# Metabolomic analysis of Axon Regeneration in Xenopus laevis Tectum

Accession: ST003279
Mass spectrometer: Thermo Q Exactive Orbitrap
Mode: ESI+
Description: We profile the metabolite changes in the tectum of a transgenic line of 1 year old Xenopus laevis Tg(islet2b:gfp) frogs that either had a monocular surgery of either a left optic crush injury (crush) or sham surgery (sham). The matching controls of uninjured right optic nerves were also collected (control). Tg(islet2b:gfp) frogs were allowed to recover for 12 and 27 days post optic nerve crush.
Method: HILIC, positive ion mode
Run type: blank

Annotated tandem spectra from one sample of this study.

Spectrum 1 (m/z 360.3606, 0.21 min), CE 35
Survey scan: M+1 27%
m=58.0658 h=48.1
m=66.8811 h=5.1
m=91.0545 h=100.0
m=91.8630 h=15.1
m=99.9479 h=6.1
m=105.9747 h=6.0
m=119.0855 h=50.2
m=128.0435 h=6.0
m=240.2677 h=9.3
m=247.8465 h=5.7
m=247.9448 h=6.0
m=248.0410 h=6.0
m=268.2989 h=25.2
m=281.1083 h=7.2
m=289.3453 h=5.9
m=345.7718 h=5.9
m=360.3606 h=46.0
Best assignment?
Likely formula C25H46N ([M]+, ion C25H46N+). Estimated probability 0.94.
Annotated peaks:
360.3606 C25H46N+ precursor
268.2989 C18H38N+ (loss of C7H8)
240.2677 C16H34N+
119.0855 C9H11+
91.0545 C7H7+
58.0658 C3H8N+
Candidates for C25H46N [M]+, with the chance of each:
(4-ethylphenyl)methyl-dimethyl-tetradecylazanium, CCCCCCCCCCCCCC[N+](C)(C)Cc1ccc(CC)cc1: 49%
Cetalkonium, CCCCCCCCCCCCCCCC[N+](C)(C)Cc1ccccc1: 13%
none of these: 38%

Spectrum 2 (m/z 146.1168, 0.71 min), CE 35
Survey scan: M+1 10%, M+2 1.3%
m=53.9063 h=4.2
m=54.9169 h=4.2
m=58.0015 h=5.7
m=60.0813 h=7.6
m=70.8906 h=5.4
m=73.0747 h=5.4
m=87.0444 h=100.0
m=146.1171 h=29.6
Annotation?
Ion formula C7H16NO2+; adduct and structure open. Estimated probability 0.97.
Annotated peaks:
146.1171 C7H16NO2+ precursor
87.0444 C4H7O2+ (loss of C3H9N)
60.0813 C3H10N+ (loss of C4H6O2)

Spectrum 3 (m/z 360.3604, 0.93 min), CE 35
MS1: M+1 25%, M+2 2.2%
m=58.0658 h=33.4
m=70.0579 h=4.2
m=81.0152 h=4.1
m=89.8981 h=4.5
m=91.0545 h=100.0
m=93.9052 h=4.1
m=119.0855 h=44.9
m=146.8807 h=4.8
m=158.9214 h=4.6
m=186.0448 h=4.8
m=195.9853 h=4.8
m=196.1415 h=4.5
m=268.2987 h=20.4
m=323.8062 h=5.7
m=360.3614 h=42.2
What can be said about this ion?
Likely formula C25H46N ([M]+, ion C25H46N+). Estimated probability 0.94.
Annotated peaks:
360.3614 C25H46N+ precursor
268.2987 C18H38N+ (loss of C7H8)
119.0855 C9H11+
91.0545 C7H7+
58.0658 C3H8N+
Candidates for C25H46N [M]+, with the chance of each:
(4-ethylphenyl)methyl-dimethyl-tetradecylazanium, CCCCCCCCCCCCCC[N+](C)(C)Cc1ccc(CC)cc1: 49%
Cetalkonium, CCCCCCCCCCCCCCCC[N+](C)(C)Cc1ccccc1: 13%
none of these: 38%

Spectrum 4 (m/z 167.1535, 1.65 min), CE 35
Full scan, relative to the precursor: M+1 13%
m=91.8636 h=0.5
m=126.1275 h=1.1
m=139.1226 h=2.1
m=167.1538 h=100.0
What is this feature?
Ion formula C10H19N2+; adduct and structure open. Estimated probability 0.99.
Annotated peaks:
167.1538 C10H19N2+ precursor
139.1226 C8H15N2+ (loss of C2H4)
126.1275 C8H16N+ (loss of C2H3N)

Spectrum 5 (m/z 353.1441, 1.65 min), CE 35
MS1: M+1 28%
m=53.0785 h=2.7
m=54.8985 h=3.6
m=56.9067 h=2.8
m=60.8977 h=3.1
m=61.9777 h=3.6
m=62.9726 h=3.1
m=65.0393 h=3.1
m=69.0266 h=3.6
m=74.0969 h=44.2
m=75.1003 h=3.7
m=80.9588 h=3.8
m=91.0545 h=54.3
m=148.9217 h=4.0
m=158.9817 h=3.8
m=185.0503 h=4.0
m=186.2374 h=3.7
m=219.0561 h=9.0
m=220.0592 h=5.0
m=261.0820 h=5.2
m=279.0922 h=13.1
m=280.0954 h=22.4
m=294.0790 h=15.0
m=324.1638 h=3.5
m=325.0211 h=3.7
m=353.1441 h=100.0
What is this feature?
Not annotated.

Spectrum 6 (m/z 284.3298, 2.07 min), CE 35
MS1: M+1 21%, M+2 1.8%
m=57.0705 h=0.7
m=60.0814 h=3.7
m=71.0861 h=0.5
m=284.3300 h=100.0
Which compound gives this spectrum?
Likely formula C19H42N ([M]+, ion C19H42N+). Estimated probability 1.00.
Annotated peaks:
284.3300 C19H42N+ precursor
71.0861 C5H11+
60.0814 C3H10N+
57.0705 C4H9+
Candidates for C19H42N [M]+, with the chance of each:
cetrimonium, CCCCCCCCCCCCCCCC[N+](C)(C)C: 14%
none of these: 86%

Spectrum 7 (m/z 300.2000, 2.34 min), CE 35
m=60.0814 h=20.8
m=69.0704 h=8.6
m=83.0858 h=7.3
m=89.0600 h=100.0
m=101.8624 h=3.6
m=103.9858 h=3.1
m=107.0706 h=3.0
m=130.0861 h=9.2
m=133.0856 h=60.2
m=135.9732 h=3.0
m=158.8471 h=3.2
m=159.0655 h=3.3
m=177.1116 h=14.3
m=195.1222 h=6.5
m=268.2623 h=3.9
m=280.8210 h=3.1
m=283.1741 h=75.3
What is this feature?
Ion formula C12H30NO7+; adduct and structure open. Estimated probability 1.00.
Annotated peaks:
283.1741 C12H27O7+ (loss of NH3)
195.1222 C8H19O5+
133.0856 C6H13O3+
89.0600 C4H9O2+
83.0858 C6H11+
69.0704 C5H9+

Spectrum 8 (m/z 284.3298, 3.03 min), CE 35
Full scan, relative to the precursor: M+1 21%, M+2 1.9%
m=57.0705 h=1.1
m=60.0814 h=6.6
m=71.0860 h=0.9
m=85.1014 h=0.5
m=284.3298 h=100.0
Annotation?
Likely formula C19H42N ([M]+, ion C19H42N+). Estimated probability 1.00.
Annotated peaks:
284.3298 C19H42N+ precursor
85.1014 C6H13+
71.0860 C5H11+
60.0814 C3H10N+
57.0705 C4H9+
Candidates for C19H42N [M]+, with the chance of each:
cetrimonium, CCCCCCCCCCCCCCCC[N+](C)(C)C: 14%
none of these: 86%

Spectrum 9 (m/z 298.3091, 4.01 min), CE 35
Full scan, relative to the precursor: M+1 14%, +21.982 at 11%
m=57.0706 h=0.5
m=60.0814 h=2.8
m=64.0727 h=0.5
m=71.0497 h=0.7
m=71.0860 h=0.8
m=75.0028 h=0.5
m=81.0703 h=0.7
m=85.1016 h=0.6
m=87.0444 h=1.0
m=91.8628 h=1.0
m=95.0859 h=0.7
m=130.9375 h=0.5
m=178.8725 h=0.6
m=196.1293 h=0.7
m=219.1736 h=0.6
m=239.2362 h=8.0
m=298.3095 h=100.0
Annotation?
Ion formula C19H40NO+; adduct and structure open. Estimated probability 0.98.
Annotated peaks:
298.3095 C19H40NO+ precursor
239.2362 C16H31O+ (loss of C3H9N)
95.0859 C7H11+
85.1016 C6H13+
81.0703 C6H9+
71.0860 C5H11+
71.0497 C4H7O+
60.0814 C3H10N+
57.0706 C4H9+
Candidates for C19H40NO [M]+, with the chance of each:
trimethyl(5-oxohexadecyl)azanium, CCCCCCCCCCCC(=O)CCCC[N+](C)(C)C: 13%
CCCCCCCCCCCCC(=O)CCC[N+](C)(C)C (in silico): 6%
none of these: 81%

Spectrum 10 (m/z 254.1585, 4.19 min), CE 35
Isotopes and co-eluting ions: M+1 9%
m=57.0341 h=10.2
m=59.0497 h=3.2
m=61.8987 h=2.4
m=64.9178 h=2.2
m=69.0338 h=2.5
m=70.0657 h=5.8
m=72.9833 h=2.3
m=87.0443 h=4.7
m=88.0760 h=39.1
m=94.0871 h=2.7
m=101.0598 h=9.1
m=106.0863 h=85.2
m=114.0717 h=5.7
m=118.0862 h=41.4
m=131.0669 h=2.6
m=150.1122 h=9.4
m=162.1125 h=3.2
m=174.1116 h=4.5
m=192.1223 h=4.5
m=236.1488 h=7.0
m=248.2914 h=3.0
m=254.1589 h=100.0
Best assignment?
Ion formula C10H24NO6+; adduct and structure open. Estimated probability 1.00.
Annotated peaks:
254.1589 C10H24NO6+ precursor
236.1488 C10H22NO5+ (loss of H2O)
192.1223 C8H18NO4+ (loss of C2H6O2)
174.1116 C8H16NO3+ (loss of C2H8O3)
150.1122 C6H16NO3+
118.0862 C5H12NO2+
106.0863 C4H12NO2+
101.0598 C5H9O2+
88.0760 C4H10NO+
87.0443 C4H7O2+
70.0657 C4H8N+
57.0341 C3H5O+

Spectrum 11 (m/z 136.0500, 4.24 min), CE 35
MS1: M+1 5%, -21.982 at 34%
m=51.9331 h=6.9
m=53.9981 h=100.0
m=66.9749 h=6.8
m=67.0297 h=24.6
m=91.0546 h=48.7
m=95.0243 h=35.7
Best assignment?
Ion formula C6H6N3O+; adduct and structure open. Estimated probability 0.97.
Annotated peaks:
95.0243 C4H3N2O+ (loss of C2H3N)
67.0297 C3H3N2+ (loss of C3H3NO)
53.9981 C2NO+ (loss of C4H6N2)

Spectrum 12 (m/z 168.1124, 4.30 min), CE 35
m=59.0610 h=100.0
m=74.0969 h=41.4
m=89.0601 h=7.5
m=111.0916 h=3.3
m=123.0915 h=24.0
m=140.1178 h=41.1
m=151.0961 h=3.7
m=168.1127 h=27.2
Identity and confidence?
Ion formula C8H14N3O+; adduct and structure open. Estimated probability 0.95.
Annotated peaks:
168.1127 C8H14N3O+ precursor
140.1178 C7H14N3+ (loss of CO)
123.0915 C7H11N2+ (loss of CH3NO)
74.0969 C4H12N+ (loss of C4H2N2O)
59.0610 C2H7N2+

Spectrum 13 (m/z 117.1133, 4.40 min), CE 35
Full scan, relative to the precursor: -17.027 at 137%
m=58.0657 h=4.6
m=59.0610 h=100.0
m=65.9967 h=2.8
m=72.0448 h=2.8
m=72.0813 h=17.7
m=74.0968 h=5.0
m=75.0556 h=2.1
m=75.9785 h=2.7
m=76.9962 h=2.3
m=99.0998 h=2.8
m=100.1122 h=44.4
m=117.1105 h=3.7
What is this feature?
Ion formula C4H13N4+; adduct and structure open. Estimated probability 0.90.
Annotated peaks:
59.0610 C2H7N2+ (loss of C2H6N2)
58.0657 C3H8N+ (loss of CH5N3)

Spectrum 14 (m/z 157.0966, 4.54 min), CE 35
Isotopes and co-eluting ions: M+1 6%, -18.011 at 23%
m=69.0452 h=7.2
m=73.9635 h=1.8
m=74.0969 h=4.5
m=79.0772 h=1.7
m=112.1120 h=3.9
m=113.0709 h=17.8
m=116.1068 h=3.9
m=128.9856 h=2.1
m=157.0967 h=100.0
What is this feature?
Ion formula C7H13N2O2+; adduct and structure open. Estimated probability 0.99.
Annotated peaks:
157.0967 C7H13N2O2+ precursor
113.0709 C5H9N2O+ (loss of C2H4O)
74.0969 C4H12N+ (loss of C3HNO2)
69.0452 C3H5N2+ (loss of C4H8O2)
Candidates, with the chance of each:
2-[3-(2-hydroxyethyl)imidazol-3-ium-1-yl]ethanol, OCCn1cc[n+](CCO)c1 as [M]+: 5%
2-(2-imidazol-1-ylethoxy)ethanol, OCCOCCn1ccnc1 as [M+H]+: 5%
none of these: 90%

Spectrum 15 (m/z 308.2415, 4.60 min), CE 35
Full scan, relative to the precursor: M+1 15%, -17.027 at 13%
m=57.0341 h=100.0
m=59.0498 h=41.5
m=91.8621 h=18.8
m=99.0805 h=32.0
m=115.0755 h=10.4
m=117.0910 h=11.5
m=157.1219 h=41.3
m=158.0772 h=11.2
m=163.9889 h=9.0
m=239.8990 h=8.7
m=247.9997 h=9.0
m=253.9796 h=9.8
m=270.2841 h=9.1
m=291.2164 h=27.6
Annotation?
Likely formula C15H30O5 ([M+NH4]+, ion C15H34NO5+). Estimated probability 0.95.
Annotated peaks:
291.2164 C15H31O5+ (loss of NH3)
157.1219 C9H17O2+
117.0910 C6H13O2+
115.0755 C6H11O2+
99.0805 C6H11O+
59.0498 C3H7O+
57.0341 C3H5O+
Candidates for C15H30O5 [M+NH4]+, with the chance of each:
C=CCOCC(C)OCC(C)OCC(C)OCC(C)O: 44%
2-[2-[2-(2-prop-2-enoxypropoxy)propoxy]propoxy]propan-1-ol, C=CCOC(C)COC(C)COC(C)COC(C)CO: 9%
CC1COC(C)COC(C)COC(C)COC(C)CO1 (in silico): 3%
none of these: 44%

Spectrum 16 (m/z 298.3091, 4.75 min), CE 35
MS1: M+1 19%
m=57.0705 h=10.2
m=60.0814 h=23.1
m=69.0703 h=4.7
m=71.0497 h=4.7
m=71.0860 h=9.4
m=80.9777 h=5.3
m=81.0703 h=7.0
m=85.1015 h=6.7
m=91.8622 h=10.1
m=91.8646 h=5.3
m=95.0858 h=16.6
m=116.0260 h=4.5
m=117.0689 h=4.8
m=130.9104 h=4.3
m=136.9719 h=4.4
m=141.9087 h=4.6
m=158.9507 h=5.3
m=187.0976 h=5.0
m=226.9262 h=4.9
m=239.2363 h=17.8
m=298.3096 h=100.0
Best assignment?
Ion formula C19H40NO+; adduct and structure open. Estimated probability 0.98.
Annotated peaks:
298.3096 C19H40NO+ precursor
239.2363 C16H31O+ (loss of C3H9N)
95.0858 C7H11+
85.1015 C6H13+
81.0703 C6H9+
71.0860 C5H11+
71.0497 C4H7O+
69.0703 C5H9+
60.0814 C3H10N+
57.0705 C4H9+
Candidates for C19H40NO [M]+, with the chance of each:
trimethyl(5-oxohexadecyl)azanium, CCCCCCCCCCCC(=O)CCCC[N+](C)(C)C: 13%
CCCCCCCCCCCCC(=O)CCC[N+](C)(C)C (in silico): 6%
none of these: 81%

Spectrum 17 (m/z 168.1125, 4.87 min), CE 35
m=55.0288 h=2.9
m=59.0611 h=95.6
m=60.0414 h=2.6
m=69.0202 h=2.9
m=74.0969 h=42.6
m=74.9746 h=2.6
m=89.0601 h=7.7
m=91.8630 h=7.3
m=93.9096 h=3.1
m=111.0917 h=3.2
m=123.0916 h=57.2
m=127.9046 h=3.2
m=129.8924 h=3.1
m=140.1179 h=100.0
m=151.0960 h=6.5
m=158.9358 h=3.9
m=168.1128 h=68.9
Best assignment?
Ion formula C8H14N3O+; adduct and structure open. Estimated probability 0.95.
Annotated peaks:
168.1128 C8H14N3O+ precursor
140.1179 C7H14N3+ (loss of CO)
123.0916 C7H11N2+ (loss of CH3NO)
74.0969 C4H12N+ (loss of C4H2N2O)
59.0611 C2H7N2+

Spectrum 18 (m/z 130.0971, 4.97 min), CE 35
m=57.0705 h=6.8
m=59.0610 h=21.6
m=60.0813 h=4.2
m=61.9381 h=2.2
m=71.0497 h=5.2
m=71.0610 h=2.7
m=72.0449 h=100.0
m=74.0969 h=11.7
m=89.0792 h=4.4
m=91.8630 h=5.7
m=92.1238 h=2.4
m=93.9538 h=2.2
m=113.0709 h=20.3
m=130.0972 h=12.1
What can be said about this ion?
Ion formula C5H12N3O+; adduct and structure open. Estimated probability 0.99.
Annotated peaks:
130.0972 C5H12N3O+ precursor
113.0709 C5H9N2O+ (loss of NH3)
74.0969 C4H12N+ (loss of CN2O)
72.0449 C3H6NO+ (loss of C2H6N2)
71.0497 C4H7O+ (loss of CH5N3)
60.0813 C3H10N+ (loss of C2H2N2O)
59.0610 C2H7N2+ (loss of C3H5NO)
57.0705 C4H9+ (loss of CH3N3O)

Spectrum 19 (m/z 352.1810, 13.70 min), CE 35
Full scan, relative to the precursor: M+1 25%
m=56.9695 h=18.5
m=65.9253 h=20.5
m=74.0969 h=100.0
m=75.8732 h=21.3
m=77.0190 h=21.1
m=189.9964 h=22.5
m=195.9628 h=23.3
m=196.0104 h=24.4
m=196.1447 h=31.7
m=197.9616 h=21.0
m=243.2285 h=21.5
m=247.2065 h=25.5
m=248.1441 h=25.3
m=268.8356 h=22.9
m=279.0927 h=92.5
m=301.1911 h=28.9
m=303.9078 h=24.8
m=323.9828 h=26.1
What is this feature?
Unknown.

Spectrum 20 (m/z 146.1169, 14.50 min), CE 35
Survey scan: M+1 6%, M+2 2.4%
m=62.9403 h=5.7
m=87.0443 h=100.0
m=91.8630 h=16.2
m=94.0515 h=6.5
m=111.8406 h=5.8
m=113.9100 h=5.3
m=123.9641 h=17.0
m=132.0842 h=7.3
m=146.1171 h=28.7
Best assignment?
Ion formula C7H16NO2+; adduct and structure open. Estimated probability 0.97.
Annotated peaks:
146.1171 C7H16NO2+ precursor
87.0443 C4H7O2+ (loss of C3H9N)
